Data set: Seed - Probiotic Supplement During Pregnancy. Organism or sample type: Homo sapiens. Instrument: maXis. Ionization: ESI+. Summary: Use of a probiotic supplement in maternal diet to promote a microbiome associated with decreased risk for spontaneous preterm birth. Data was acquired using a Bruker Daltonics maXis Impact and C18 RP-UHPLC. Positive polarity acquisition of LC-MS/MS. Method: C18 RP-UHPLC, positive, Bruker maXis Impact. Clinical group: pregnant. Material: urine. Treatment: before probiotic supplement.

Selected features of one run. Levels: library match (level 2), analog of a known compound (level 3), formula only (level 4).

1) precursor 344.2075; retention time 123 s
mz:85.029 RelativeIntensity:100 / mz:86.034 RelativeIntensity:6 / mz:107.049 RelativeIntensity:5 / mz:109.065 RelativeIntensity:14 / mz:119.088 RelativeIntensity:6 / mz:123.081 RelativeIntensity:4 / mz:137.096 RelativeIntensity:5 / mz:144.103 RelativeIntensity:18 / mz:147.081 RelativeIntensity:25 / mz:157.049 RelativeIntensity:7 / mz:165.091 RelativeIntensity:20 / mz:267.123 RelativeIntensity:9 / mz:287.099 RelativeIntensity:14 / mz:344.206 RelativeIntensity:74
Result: Level 3: CAR 10:2;O2 | C17H29NO6 | [M+H]+.
Peak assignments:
- 344.206 C17H30NO6+ (precursor)
- 267.123 C14H19O5+ (C3H11NO lost)
- 165.091 C10H13O2+ (C7H17NO4 lost)
- 157.049 C7H9O4+ (C10H21NO2 lost)
- 147.081 C10H11O+ (C7H19NO5 lost)
- 144.103 C7H14NO2+
- 137.096 C9H13O+
- 109.065 C7H9O+
- 107.049 C7H7O+
- 85.029 C4H5O2+

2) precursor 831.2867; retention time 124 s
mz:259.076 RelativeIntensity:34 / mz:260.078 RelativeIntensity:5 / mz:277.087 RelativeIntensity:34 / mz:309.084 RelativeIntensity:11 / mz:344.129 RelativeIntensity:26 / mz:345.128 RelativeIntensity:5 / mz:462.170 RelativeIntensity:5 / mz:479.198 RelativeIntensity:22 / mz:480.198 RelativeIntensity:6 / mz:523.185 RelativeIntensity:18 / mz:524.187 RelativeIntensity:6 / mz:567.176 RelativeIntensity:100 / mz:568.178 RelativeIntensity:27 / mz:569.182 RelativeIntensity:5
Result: No confident match or formula.

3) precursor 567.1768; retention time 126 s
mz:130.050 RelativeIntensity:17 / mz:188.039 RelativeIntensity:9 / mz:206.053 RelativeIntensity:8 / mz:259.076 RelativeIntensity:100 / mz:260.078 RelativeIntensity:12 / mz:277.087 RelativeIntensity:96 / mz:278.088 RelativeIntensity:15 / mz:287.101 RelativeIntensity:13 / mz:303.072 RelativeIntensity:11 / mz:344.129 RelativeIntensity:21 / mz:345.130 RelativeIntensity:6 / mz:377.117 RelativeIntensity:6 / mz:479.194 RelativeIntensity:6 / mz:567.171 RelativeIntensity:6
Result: Unassigned.

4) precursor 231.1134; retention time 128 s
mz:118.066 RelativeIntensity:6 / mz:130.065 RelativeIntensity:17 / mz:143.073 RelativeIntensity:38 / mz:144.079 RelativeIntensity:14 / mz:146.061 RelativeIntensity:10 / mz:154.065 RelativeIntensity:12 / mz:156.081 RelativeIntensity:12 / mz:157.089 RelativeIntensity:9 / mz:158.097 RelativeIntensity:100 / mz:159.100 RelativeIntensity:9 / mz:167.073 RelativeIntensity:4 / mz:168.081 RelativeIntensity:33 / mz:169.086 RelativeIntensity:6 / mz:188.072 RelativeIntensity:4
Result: Tetrahydroharman-3-carboxylic acid, C13H14N2O2, [M+H]+, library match (level 2). SMILES CC1NC(C(=O)O)Cc2c1[nH]c1ccccc21. Belongs to Harmala alkaloids.
Peak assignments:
- 168.081 C12H10N+ (CH5NO2 lost)
- 158.097 C11H12N+ (C2H3NO2 lost)
- 156.081 C11H10N+ (C2H5NO2 lost)
- 154.065 C11H8N+ (C2H7NO2 lost)
- 146.061 C9H8NO+ (C4H7NO lost)
- 143.073 C10H9N+•
- 130.065 C9H8N+ indolylmethyl (quinolinium)
- 118.066 C8H8N+ (C5H7NO2 lost)

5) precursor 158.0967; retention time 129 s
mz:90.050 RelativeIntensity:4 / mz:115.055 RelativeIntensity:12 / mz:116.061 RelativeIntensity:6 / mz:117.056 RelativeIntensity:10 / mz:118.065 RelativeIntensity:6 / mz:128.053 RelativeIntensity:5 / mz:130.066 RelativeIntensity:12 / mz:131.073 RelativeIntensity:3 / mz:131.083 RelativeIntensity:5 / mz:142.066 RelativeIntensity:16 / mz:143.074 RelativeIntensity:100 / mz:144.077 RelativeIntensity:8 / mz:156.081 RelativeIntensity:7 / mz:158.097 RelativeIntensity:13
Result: The ion is C11H12N+. Possibly formed in the source.
Peak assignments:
- 158.097 C11H12N+ (precursor)
- 143.074 C10H9N+•
- 142.066 C10H8N+ (CH4 lost)
- 130.066 C9H8N+ (C2H4 lost)
- 118.065 C8H8N+ (C3H4 lost)
- 115.055 C9H7+ (C2H5N lost)

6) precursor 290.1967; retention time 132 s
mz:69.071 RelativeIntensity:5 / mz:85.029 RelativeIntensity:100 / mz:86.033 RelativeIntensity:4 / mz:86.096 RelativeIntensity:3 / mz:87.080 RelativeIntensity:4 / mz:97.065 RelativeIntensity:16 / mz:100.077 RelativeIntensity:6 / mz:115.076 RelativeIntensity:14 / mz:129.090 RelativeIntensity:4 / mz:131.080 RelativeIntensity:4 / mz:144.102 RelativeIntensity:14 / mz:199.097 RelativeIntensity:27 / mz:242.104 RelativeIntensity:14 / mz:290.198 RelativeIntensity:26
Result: Level 3: CAR 7:0;O | C14H27NO5 | [M+H]+. Only the carbons, unsaturation and extra oxygens of the chain are known.
Peak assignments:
- 290.198 C14H28NO5+ (precursor)
- 144.102 C7H14NO2+ (C7H14O3 lost)
- 115.076 C6H11O2+ (C8H17NO3 lost)
- 97.065 C6H9O+ (C8H19NO4 lost)
- 85.029 C4H5O2+
- 69.071 C5H9+

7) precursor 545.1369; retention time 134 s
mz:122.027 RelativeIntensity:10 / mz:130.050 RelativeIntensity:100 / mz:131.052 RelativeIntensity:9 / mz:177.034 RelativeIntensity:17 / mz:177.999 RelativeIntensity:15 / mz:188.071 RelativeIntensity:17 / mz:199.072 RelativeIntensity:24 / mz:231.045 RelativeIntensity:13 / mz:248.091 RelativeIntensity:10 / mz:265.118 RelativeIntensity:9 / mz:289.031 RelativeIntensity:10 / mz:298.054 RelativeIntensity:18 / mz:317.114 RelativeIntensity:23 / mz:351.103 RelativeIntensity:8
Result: Ion C21H29N4O9S2+, likely [M+H]+ of C21H28N4O9S2; structure open. Likely class: Carboxylic acids and derivatives.
Peak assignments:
- 351.103 C16H19N2O5S+ (C5H10N2O4S lost)
- 265.118 C13H17N2O4+
- 199.072 C8H11N2O4+
- 188.071 C11H10NO2+
- 130.050 C5H8NO3+
- 122.027 C3H8NO2S+
Candidates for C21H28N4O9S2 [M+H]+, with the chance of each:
- NC(CSSCC(NC(=O)CCC(NC(=O)Cc1ccccc1)C(=O)O)C(=O)NCC(=O)O)C(=O)O (in silico), p=0.20
- not listed, p=0.80

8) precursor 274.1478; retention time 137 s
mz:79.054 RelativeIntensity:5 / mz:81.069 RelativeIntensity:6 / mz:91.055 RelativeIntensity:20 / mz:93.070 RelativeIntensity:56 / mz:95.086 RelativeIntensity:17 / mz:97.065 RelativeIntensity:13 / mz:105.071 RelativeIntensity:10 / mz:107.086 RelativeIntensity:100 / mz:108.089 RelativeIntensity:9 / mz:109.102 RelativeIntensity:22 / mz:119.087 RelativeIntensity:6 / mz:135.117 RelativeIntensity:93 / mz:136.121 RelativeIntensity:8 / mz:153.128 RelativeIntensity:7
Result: The ion is C13H24NO3S+.
Peak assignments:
- 153.128 C10H17O+ (C3H7NO2S lost)
- 135.117 C10H15+ (C3H9NO3S lost)
- 109.102 C8H13+ (C5H11NO3S lost)
- 107.086 C8H11+ (C5H13NO3S lost)
- 105.071 C8H9+ (C5H15NO3S lost)
- 97.065 C6H9O+ (C7H15NO2S lost)
- 95.086 C7H11+ (C6H13NO3S lost)
- 93.070 C7H9+ (C6H15NO3S lost)
- 91.055 C7H7+ (C6H17NO3S lost)
- 81.069 C6H9+ (C7H15NO3S lost)
- 79.054 C6H7+ (C7H17NO3S lost)

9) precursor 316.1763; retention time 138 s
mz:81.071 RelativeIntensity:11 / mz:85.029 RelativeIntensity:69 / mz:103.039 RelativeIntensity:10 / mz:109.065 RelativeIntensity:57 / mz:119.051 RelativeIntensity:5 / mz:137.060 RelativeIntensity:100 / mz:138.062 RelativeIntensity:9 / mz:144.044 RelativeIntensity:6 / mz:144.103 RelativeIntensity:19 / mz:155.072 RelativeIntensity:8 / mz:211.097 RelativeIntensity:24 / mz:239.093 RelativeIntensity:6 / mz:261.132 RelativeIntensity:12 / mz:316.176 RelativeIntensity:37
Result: acylcarnitine; CAR 8:2;O2; C15H25NO6; [M+H]+.
Peak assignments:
- 316.176 C15H26NO6+ (precursor)
- 211.097 C11H15O4+ (C4H11NO2 lost)
- 155.072 C8H11O3+ (C7H15NO3 lost)
- 144.103 C7H14NO2+ (C8H12O4 lost)
- 144.044 C9H6NO+ (C6H20O5 lost)
- 137.060 C8H9O2+ (C7H17NO4 lost)
- 109.065 C7H9O+
- 103.039 C4H7O3+
- 85.029 C4H5O2+
- 81.071 C6H9+

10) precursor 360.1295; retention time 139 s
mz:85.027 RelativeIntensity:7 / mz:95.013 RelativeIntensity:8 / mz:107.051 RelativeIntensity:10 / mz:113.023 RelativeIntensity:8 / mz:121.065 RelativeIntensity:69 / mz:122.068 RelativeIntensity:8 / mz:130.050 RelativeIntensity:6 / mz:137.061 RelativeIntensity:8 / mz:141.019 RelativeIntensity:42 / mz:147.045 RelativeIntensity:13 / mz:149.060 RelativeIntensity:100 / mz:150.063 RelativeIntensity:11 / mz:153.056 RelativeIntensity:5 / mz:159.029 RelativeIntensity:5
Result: Ion C15H22NO9+, likely [M+NH4]+ of C15H18O9; structure open.
Peak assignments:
- 159.029 C6H7O5+
- 153.056 C8H9O3+
- 149.060 C9H9O2+
- 147.045 C9H7O2+
- 141.019 C6H5O4+
- 137.061 C8H9O2+
- 121.065 C8H9O+
- 95.013 C5H3O2+

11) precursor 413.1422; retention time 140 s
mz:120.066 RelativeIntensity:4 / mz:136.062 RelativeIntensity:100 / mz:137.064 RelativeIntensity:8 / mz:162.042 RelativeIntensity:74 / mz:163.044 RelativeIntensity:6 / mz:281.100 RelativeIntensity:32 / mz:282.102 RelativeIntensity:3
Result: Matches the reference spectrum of N6-Threonylcarbamoyladenosine. Formula C15H20N6O8, ion [M+H]+, structure CC(O)C(NC(=O)Nc1ncnc2c1ncn2C1OC(CO)C(O)C1O)C(=O)O.
Peak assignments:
- 281.100 C10H13N6O4+ (*n1cnc2c(NC(=O)NC(C(=O)O)C(C)O)ncnc21)
- 162.042 C6H4N5O+
- 136.062 C5H6N5+ protonated adenine
- 120.066 C4H10NO3+ (*NC(C(=O)O)C(C)O)

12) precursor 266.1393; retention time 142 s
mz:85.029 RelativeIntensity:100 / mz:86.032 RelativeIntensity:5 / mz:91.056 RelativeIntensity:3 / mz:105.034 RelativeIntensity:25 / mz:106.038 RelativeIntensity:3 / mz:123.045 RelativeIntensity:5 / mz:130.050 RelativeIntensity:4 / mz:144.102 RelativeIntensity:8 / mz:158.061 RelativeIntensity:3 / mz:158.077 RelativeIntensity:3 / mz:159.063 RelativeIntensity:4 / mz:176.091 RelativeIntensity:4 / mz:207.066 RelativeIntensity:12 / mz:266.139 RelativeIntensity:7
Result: The ion is C14H20NO4+. Likely class: Benzene and substituted derivatives.
Peak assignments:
- 266.139 C14H20NO4+ (precursor)
- 207.066 C11H11O4+ (C3H9N lost)
- 144.102 C7H14NO2+ (C7H6O2 lost)
- 123.045 C7H7O2+ (C7H13NO2 lost)
- 105.034 C7H5O+ (C7H15NO3 lost)
- 85.029 C4H5O2+ (C10H15NO2 lost)
Candidates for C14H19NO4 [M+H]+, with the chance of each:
- Benzoyl-carnitine, C[N+](C)(C)CC(CC(=O)[O-])OC(=O)c1ccccc1, p=0.30
- not listed, p=0.70
